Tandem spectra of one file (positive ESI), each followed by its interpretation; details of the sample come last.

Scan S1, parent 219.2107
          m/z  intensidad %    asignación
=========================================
      53.9723             6
      57.0699             9       C4H9+
      67.0543            10       C5H7+
      69.0699             7       C5H9+
      79.0543            11       C6H7+
      81.0700            25       C6H9+
      83.0856             6      C6H11+
      84.0504             5
      89.1006             5
      93.0699            29       C7H9+
      95.0855            19      C7H11+
     107.0855            30      C8H11+
     109.1010            20      C8H13+
     114.9714             8
     121.1011            49 C9H13+ loss of C7H14
     123.1168            12 C9H15+ loss of C7H12
     127.0241             5
     135.1167            44 C10H15+ loss of C6H12
     137.1324             9 C10H17+ loss of C6H10
     137.9225             6
     137.9873             8
     149.1324            29 C11H17+ loss of C5H10
     163.1480            20 C12H19+ loss of C4H8
     177.1640            12 C13H21+ loss of C3H6
     191.2321             6
     202.0777            13
     219.2107           100 C16H27+ (precursor)
Assignment: The ion is C16H27+. Elutes at 1332 s. Energy setting: 25.

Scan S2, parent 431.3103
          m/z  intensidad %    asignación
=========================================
      83.0856             2
      88.0394             3
      95.0856             2
      97.1012             4
     100.0393             2
     106.0499            55    C3H8NO3+
     111.1169             2
     116.0342             7    C4H6NO3+
     121.1011             2
     135.1169             2
     145.0606            95   C5H9N2O3+
     146.0641             3
     163.0714            16  C5H11N2O4+
     187.0712             5  C7H11N2O4+
     233.2262             7     C17H29+
     251.2369             8    C17H31O+
     280.2634            27   C18H34NO+
     281.2668             3
     298.2740            31  C18H36NO2+
     299.2773             5
     308.2583             4  C19H34NO2+
     326.2687           100  C19H36NO3+
     327.2720            15
     395.2902            16 C22H39N2O4+ loss of 2 H2O
     396.2937             3
     413.3008            74 C22H41N2O5+ loss of H2O
     414.3039            14
     431.3112             4 C22H43N2O6+ (precursor)
Assignment: C22H43N2O6+; most likely C22H42N2O6 as [M+H]+. No structure assigned. Likely class: Carboxylic acids and derivatives. Elutes at 1422 s. Energy setting: 25.
Structure candidates for C22H42N2O6 [M+H]+, most likely first: N-3-hydroxy-13-methyl-hexadecanoyl glycyl-serine, CC(C)CCCCCCCCCCCC(O)CC(=O)NCC(=O)NC(CO)C(=O)O: 0.46; CCCCCCCCCCCCCCC(O)CC(=O)NCC(=O)NC(CO)C(=O)O (in silico): 0.04; not listed: 0.50

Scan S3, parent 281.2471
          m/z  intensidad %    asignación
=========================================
      57.0699            34       C4H9+
      67.0543            25       C5H7+
      69.0699           100       C5H9+
      81.0699            51       C6H9+
      83.0855            98      C6H11+
      93.0700            20       C7H9+
      95.0855            67      C7H11+
      97.1011            92      C7H13+
      98.1045            19
     105.0698            25       C8H9+
     107.0855            34      C8H11+
     109.1011            47      C8H13+
     111.1168            43      C8H15+
     119.0854            30      C9H11+
     121.1011            24      C9H13+
     123.1167            31      C9H15+
     133.1011            45     C10H13+
     135.1168            32     C10H15+
     147.1167            34     C11H15+
     149.1323            20     C11H17+
     161.1325            27
     163.1484            16     C12H19+
     175.1481            18
     189.1637            18
     245.2263            52 C18H29+ loss of 2 H2O
     246.2297            40
     263.2370            50 C18H31O+ loss of H2O
     264.2405            35
Assignment: The ion is C18H33O2+. Likely class: Fatty Acyls. Elutes at 1403 s. Energy setting: 25.

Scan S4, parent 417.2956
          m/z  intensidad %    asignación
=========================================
      83.0857             2
      88.0394             3
      97.1014             2
     100.0394             2
     106.0499            51    C3H8NO3+
     116.0343             5    C4H6NO3+
     121.1014             2
     135.1172             2
     145.0607            80   C5H9N2O3+
     146.0641             2
     163.0714            16  C5H11N2O4+
     187.0714             5  C7H11N2O4+
     202.0777             2
     219.2109             3
     237.2212            28    C16H29O+
     238.2247             2
     266.2478            14   C17H32NO+
     267.2512             2
     284.2585            14  C17H34NO2+
     285.2617             2
     294.2428             4  C18H32NO2+
     312.2532           100  C18H34NO3+
     313.2567            14
     381.2747            16 C21H37N2O4+ loss of 2 H2O
     382.2780             3
     399.2852            83 C21H39N2O5+ loss of H2O
     400.2885            15
     417.2964             3 C21H41N2O6+ (precursor)
Assignment: C21H41N2O6+; most likely C21H40N2O6 as [M+H]+. No structure assigned. Likely class: Carboxylic acids and derivatives. Elutes at 1353 s. Energy setting: 25.
Structure candidates for C21H40N2O6 [M+H]+, most likely first: CCCCCCCCCCCCCC(O)CC(=O)NCC(=O)NC(CO)C(=O)O (in silico): 0.20; CC(C)CCCCCCCCCCC(O)CC(=O)NCC(=O)NC(CO)C(=O)O (in silico): 0.04; not listed: 0.76

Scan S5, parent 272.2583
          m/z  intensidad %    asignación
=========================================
      57.0698             8       C4H9+
      62.0601           100     C2H8NO+
      71.0856             8      C5H11+
      85.1012             7      C6H13+
      95.0856            13      C7H11+
     202.0777            12
     254.2486             7 C16H32NO+ loss of H2O
     255.1736             5
     255.2321            27 C16H31O2+ loss of NH3
     272.2584            56 C16H34NO2+ (precursor)
Assignment: Fragments are those of a N-acylethanolamine. Mass fits NAE 14:0, C16H33NO2, as [M+H]+. Elutes at 1399 s. Energy setting: 25.

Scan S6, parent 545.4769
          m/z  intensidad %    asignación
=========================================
      85.1014             2
      95.0857             3
      97.1014             3
     111.0805             2
     115.0754             3
     121.1012             3
     123.1169             3
     125.0961             3
     129.0912             3
     135.1168             5     C10H15+
     143.1067             2
     149.1325             4     C11H17+
     150.9313             2
     150.9377             2
     153.1271             3
     157.1227             3
     163.1480             5     C12H19+
     167.1432             6    C11H19O+
     171.1376             2
     185.1536             4
     199.1689             4
     202.0777             4
     219.2107            20     C16H27+
     220.2145             3
     237.2212            39    C16H29O+
     238.2245             6
     255.2319           100   C16H31O2+
     256.2354            15
Assignment: The ion is C32H65O6+. Likely class: Fatty Acyls. Elutes at 1332 s. Energy setting: 25.

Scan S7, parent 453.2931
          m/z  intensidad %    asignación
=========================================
      69.0886             1
     117.0616             1
     128.0319             5  C3H7NNaO3+
     145.9241             1
     182.0233             1
     202.0777             3
     245.1026             1   C11H17O6+
     260.1544             1
     265.8330             1
     276.2860             1
     283.1864             1 C11H27N2O6+
     306.0761             1
     366.2614             7 C19H37NNaO4+ loss of C3H5NO2
     435.2832             5 C22H40N2NaO5+ loss of H2O
     453.2933           100 C22H42N2NaO6+ (precursor)
Assignment: C22H42N2NaO6+; most likely C22H42N2O6 as [M+Na]+. No structure assigned. Likely class: Carboxylic acids and derivatives. Another ion of the same compound would help confirm this. Elutes at 1420 s. Energy setting: 25.

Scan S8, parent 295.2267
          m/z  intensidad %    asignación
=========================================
      59.0662             5
      71.0856            17      C5H11+
      71.1019             5
      79.0543             9       C6H7+
      81.0700            14       C6H9+
      93.0698            21       C7H9+
      95.0855            14      C7H11+
      99.0804            12     C6H11O+
     105.0700             9       C8H9+
     107.0857            14      C8H11+
     109.0230             5
     119.0856             7      C9H11+
     121.1010            17      C9H13+
     133.1008             5     C10H13+
     135.1169            27     C10H15+
     149.1325             7     C11H17+
     151.1118             7    C10H15O+
     167.1066             6   C10H15O2+
     177.1264             5    C12H17O+
     179.1430           100    C12H19O+
     202.0777            14
     218.8835             5
     223.9401             5
     235.1700             5 C15H23O2+ loss of C3H8O
     276.2828             5
     277.2162            50 C18H29O2+ loss of H2O
     278.2202             8
     295.2265             7 C18H31O3+ (precursor)
Assignment: C18H31O3+; most likely C18H30O3 as [M+H]+. No structure assigned. Elutes at 1383 s. Energy setting: 25.

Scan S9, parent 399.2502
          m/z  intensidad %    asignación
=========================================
      67.9262             1
      71.0856             5
      83.0856            13      C6H11+
      85.1014             4
      98.9842             6      H4O4P+
     101.0599             4
     101.0961            20     C6H13O+
     111.0441             7
     124.9996             3    C2H6O4P+
     129.0546             9
     142.1225             2
     143.0102            11    C2H8O5P+
     147.0651             6
     151.0967             2
     191.0011             2
     199.0730            99   C6H16O5P+
     200.0762             4
     202.0777             4
     243.0993             3   C8H20O6P+
     255.1952             6
     273.2047             2
     299.1619           100  C12H28O6P+
     299.1822             2
     300.1651             9
     357.1739             7
     358.1754             2
     368.2294             2
     399.2505            59 C18H40O7P+ (precursor)
Assignment: Formula C18H39O7P, ion [M+H]+. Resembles Tri(butoxyethyl)phosphate (CCCCOCCOP(=O)(OCCOCCCC)OCCOCCCC) but not peak for peak; possibly an isomer. Belongs to Organic acids and derivatives > Organic phosphoric acids and derivatives. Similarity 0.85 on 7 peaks. Elutes at 1409 s. Energy setting: 25.

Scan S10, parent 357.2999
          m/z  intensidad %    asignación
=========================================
      67.0543            20       C5H7+
      69.0700            14       C5H9+
      81.0700            26       C6H9+
      83.0854            24      C6H11+
      93.0699            13       C7H9+
      95.0854            37      C7H11+
      97.1011            29      C7H13+
     109.1013            32      C8H13+
     111.1170            13      C8H15+
     121.0648            15      C8H9O+
     121.1012            44      C9H13+
     129.0547            19     C6H9O3+
     135.1168            38     C10H15+
     147.0649            18    C6H11O4+
     149.1323            18     C11H17+
     165.0915            19   C10H13O2+
     202.0777            34
     227.1281            43
     235.7883            13
     244.7638            14
     247.2419            68     C18H31+
     265.2527            98 C18H33O+ loss of C3H8O3
     266.2570            23
     317.2092            39
     332.8817            15
     339.2902           100 C21H39O3+ loss of H2O
     340.2921            14
     357.2991            24 C21H41O4+ (precursor)
Assignment: Lipid MG 18:1 (C21H40O4, [M+H]+); chains and positions are not fixed. Elutes at 1400 s. Energy setting: 25.

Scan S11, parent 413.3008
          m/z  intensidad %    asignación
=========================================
     101.0595             5     C5H9O2+
     109.9342             3
     116.0340            12    C4H6NO3+
     122.9759             3
     129.0546             6     C6H9O3+
     145.0606           100   C5H9N2O3+
     150.9539             3
     150.9648             2
     161.8285             3
     187.0710             5  C7H11N2O4+
     193.9111             3
     200.9827             3
     202.0777             6
     280.2643             5   C18H34NO+
     346.1516             3
     395.2913            14 C22H39N2O4+ loss of H2O
     413.3018            42 C22H41N2O5+ (precursor)
Assignment: The ion is C22H41N2O5+. Likely class: Carboxylic acids and derivatives. Another ion of the same compound would help confirm this. Elutes at 1422 s. Energy setting: 25.

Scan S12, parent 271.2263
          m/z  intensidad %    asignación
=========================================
      57.0701            19       C4H9+
      67.0544             9       C5H7+
      69.0701            24       C5H9+
      81.0700            22       C6H9+
      83.0857            24      C6H11+
      85.1013            77      C6H13+
      95.0857            40      C7H11+
      97.1013            31      C7H13+
     107.0856            20      C8H11+
     109.1013            29      C8H13+
     111.1169            18      C8H15+
     113.0962            93     C7H13O+
     119.0855            10      C9H11+
     121.1012             9      C9H13+
     123.1169            18      C9H15+
     133.1013            15     C10H13+
     135.1169            12     C10H15+
     137.1325            11     C10H17+
     147.1168            10     C11H15+
     151.1482             9     C11H19+
     161.1325            10
     165.1275             9
     207.2108             9 C15H27+ loss of CH2O2 + H2O
     217.1951            41 C16H25+ loss of 3 H2O
     225.2213            24 C15H29O+ loss of CH2O2
     235.2056            25 C16H27O+ loss of 2 H2O
     253.2160            15 C16H29O2+ loss of H2O
     271.2267           100 C16H31O3+ (precursor)
Assignment: C16H31O3+; most likely C16H30O3 as [M+H]+. No structure assigned. Elutes at 1377 s. Energy setting: 25.
Structure candidates for C16H30O3 [M+H]+, most likely first: 10-keto palmitic acid, CCCCCCC(=O)CCCCCCCCC(=O)O: 0.30; not listed: 0.70

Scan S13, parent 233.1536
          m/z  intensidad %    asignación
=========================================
      64.9702            18
      73.0285            32     C3H5O2+
      83.0855            27      C6H11+
      85.1002            19      C6H13+
     117.0696            34       C9H9+
     131.0854            86     C10H11+
     145.0648            44 C10H9O+ loss of C5H12O
     145.1011            38 C11H13+ loss of C4H8O2
     155.0854            24 C12H11+ loss of C3H10O2
     158.1764            20
     158.8037            19
     159.0804            43 C11H11O+ loss of C4H10O
     197.1329            41 C15H17+ loss of 2 H2O
     202.0777            51
     215.1431           100 C15H19O+ loss of H2O
     233.1531            32 C15H21O2+ (precursor)
Assignment: C15H21O2+; most likely C15H20O2 as [M+H]+. No structure assigned. Elutes at 1327 s. Energy setting: 25.

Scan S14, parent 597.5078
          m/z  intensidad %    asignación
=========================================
      81.0700             6       C6H9+
      83.0855            23      C6H11+
      95.0856            11      C7H11+
      97.1011            33      C7H13+
     109.1013             8      C8H13+
     111.1168            30      C8H15+
     121.1009             8      C9H13+
     123.1169             8      C9H15+
     125.1323            16      C9H17+
     133.1012             8     C10H13+
     147.1167             7     C11H15+
     149.1320             8     C11H17+
     151.1122             8    C10H15O+
     161.1327             8     C12H17+
     163.1483             9     C12H19+
     165.1274            15    C11H17O+
     171.1384             6   C10H19O2+
     175.1477            10     C13H19+
     179.1429             9    C12H19O+
     189.1639            11     C14H21+
     193.1585            11    C13H21O+
     202.0777            13
     211.1697             6   C13H23O2+
     245.2265            54     C18H29+
     246.2299             6
     263.2372           100    C18H31O+
     264.2411            15
     281.2478            58   C18H33O2+
Assignment: The ion is C36H69O6+. Likely class: Fatty Acyls. Elutes at 1404 s. Energy setting: 25.

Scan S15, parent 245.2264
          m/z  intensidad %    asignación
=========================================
      67.0543             7       C5H7+
      91.0542            10       C7H7+
      93.0698            11       C7H9+
      95.0855            16      C7H11+
     105.0698            11       C8H9+
     107.0856            11      C8H11+
     109.1010            12      C8H13+
     119.0855            15      C9H11+
     121.1009             8      C9H13+
     133.1011            25     C10H13+
     135.1168             8     C10H15+
     147.1167            14 C11H15+ loss of C7H14
     149.1320             9 C11H17+ loss of C7H12
     161.1324            20 C12H17+ loss of C6H12
     163.1482             9 C12H19+ loss of C6H10
     175.1478            13 C13H19+ loss of C5H10
     189.1634            11 C14H21+ loss of C4H8
     198.9369             7
     202.0777            17
     245.2264           100 C18H29+ (precursor)
Assignment: The ion is C18H29+. Elutes at 1403 s. Energy setting: 25.
Structure candidates for C18H30O [M+H-H2O]+, most likely first: octadeca-7,9,12,15-tetraen-6-ol, CCC=CCC=CCC=CC=CC(O)CCCCC: 0.44; octadeca-3,6,10,12-tetraen-9-ol, CCC=CCC=CCC(O)C=CC=CCCCCC: 0.06; octadeca-4,6,9,12-tetraen-3-ol, CCCCCC=CCC=CCC=CC=CC(O)CC: 0.04; not listed: 0.46

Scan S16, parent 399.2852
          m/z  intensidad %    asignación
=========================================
      69.0882             7
      71.0855            30      C5H11+
      85.1012            23      C6H13+
      99.1122             8
     101.0596            20     C5H9O2+
     111.0439            37     C6H7O2+
     111.0478             8
     129.0545            56     C6H9O3+
     145.0606           100   C5H9N2O3+
     147.0652            37    C6H11O4+
     164.9892             8
     202.0777            20
     255.1956            29   C15H27O3+
     259.2859             8
     304.9626             8
     381.2751            15 C21H37N2O4+ loss of H2O
     399.2848            27 C21H39N2O5+ (precursor)
Assignment: The ion is C21H39N2O5+. Another ion of the same compound would help confirm this. Elutes at 1353 s. Energy setting: 25.

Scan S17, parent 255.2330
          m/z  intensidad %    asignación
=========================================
      55.0543            30       C4H7+
      57.0700            59       C4H9+
      69.0700            62       C5H9+
      71.0856            42      C5H11+
      81.0700            42       C6H9+
      83.0856            69      C6H11+
      85.1013            27      C6H13+
      93.0700            31       C7H9+
      95.0856            49      C7H11+
      97.0648            27      C6H9O+
      97.1012            62      C7H13+
     107.0856            42      C8H11+
     109.1012            30      C8H13+
     111.0805            23     C7H11O+
     111.1169            19      C8H15+
     121.1012            51      C9H13+
     123.1168            21      C9H15+
     125.0961            28     C8H13O+
     135.1168            57     C10H15+
     137.1325            15     C10H17+
     139.1117            33     C9H15O+
     149.1324            57
     153.1274            28    C10H17O+
     163.1481            43
     167.1431            22 C11H19O+ loss of C5H12O
     181.1586            17 C12H21O+ loss of C4H10O
     219.2107           100 C16H27+ loss of 2 H2O
     237.2211            62 C16H29O+ loss of H2O
Assignment: The ion is C16H31O2+. Likely class: Fatty Acyls. Elutes at 1331 s. Energy setting: 25.

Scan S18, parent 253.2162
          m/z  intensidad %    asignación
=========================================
      55.0452            16
      55.0542            19       C4H7+
      57.0700            24       C4H9+
      69.0701            25       C5H9+
      72.1033            21
      81.0701            27       C6H9+
      83.0855            23      C6H11+
      85.1012           100      C6H13+
      93.0701            17       C7H9+
      95.0856            67      C7H11+
     107.0856            55      C8H11+
     109.1013            24      C8H13+
     113.0961           100     C7H13O+
     119.0858            19      C9H11+
     133.1013            27     C10H13+
     185.9869            23
     202.0777            52
     206.1083            21
     217.1950            43 C16H25+ loss of 2 H2O
     235.2050            26 C16H27O+ loss of H2O
     253.2168            30 C16H29O2+ (precursor)
Assignment: The ion is C16H29O2+. Elutes at 1377 s. Energy setting: 25.

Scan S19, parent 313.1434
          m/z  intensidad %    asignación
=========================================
      87.8814             2
      91.0542           100       C7H7+
      92.0576             5
     137.9740             2
     149.0231            56     C8H5O3+
     150.0264             5
     157.0049             2
     171.8986             2
     202.0777             4
Assignment: [M+H]+ of C19H20O4: Benzyl butyl phthalate, CCCCOC(=O)c1ccccc1C(=O)OCc1ccccc1, or an isomer much like it. Likely class: Benzene and substituted derivatives. Elutes at 1426 s. Energy setting: 25.
Structure candidates for C19H20O4 [M+H]+, most likely first: Benzyl butyl phthalate, CCCCOC(=O)c1ccccc1C(=O)OCc1ccccc1: 0.48; not listed: 0.52

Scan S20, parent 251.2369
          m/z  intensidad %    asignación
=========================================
      55.0543            27       C4H7+
      57.0699            17       C4H9+
      59.0493            19      C3H7O+
      67.0543            12       C5H7+
      69.0699            22       C5H9+
      81.0700            27       C6H9+
      83.0855            36      C6H11+
      93.0701            16       C7H9+
      95.0856            37      C7H11+
      97.1012            29      C7H13+
     107.0854            24      C8H11+
     109.1013            31      C8H13+
     111.1163            11      C8H15+
     121.1010            32      C9H13+
     135.1167            32     C10H15+
     137.1328            21     C10H17+
     149.1323            27     C11H17+
     172.0972            13
     202.0777            29
     233.2263            76 C17H29+ loss of H2O
     251.2370           100 C17H31O+ (precursor)
Assignment: The ion is C17H31O+. Elutes at 1414 s. Energy setting: 25.

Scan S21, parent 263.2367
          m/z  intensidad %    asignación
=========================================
      57.0700             5       C4H9+
      67.0543            16       C5H7+
      69.0700             5       C5H9+
      81.0700            28       C6H9+
      93.0700             8       C7H9+
      95.0856            41      C7H11+
     105.0700             5       C8H9+
     107.0856             9      C8H11+
     109.1013            27      C8H13+
     119.0855             8      C9H11+
     121.1012            13      C9H13+
     123.1168            14      C9H15+
     133.1012            13     C10H13+
     135.1168             9     C10H15+
     137.1323             6     C10H17+
     147.1167            11     C11H15+
     149.1324            10     C11H17+
     161.1325            12     C12H17+
     163.1481             9     C12H19+
     165.1639             6 C12H21+ loss of C6H10O
     175.1481             8 C13H19+ loss of C5H12O
     179.1792             7 C13H23+ loss of C5H8O
     189.1637             5 C14H21+ loss of C4H10O
     223.0636             6
     225.0429            13
     245.2263            46 C18H29+ loss of H2O
     246.2297             5
     263.2370           100 C18H31O+ (precursor)
Assignment: The ion is C18H31O+. Likely class: Fatty Acyls. Elutes at 1403 s. Energy setting: 25.

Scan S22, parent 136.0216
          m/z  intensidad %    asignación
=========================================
      61.0560             1
      94.0652             1
     109.0106             4 C6H5S+ loss of HCN
     136.0215           100 C7H6NS+ (precursor)
Assignment: The ion is C7H6NS+. Elutes at 1370 s. Energy setting: 25.

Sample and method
Sample origin: Homo sapiens
MS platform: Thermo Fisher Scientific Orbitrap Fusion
Extract: methanol
Material: infant stool
Clinical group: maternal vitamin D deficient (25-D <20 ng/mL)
Run details: vitamin d status: Low; chromatography: Reversed phase; Phenomenex Luna C18 (100 mm x 1 mm, 3-micron, 100 angstrom Pore); sample source: Infant Stool MS Ionization
Project: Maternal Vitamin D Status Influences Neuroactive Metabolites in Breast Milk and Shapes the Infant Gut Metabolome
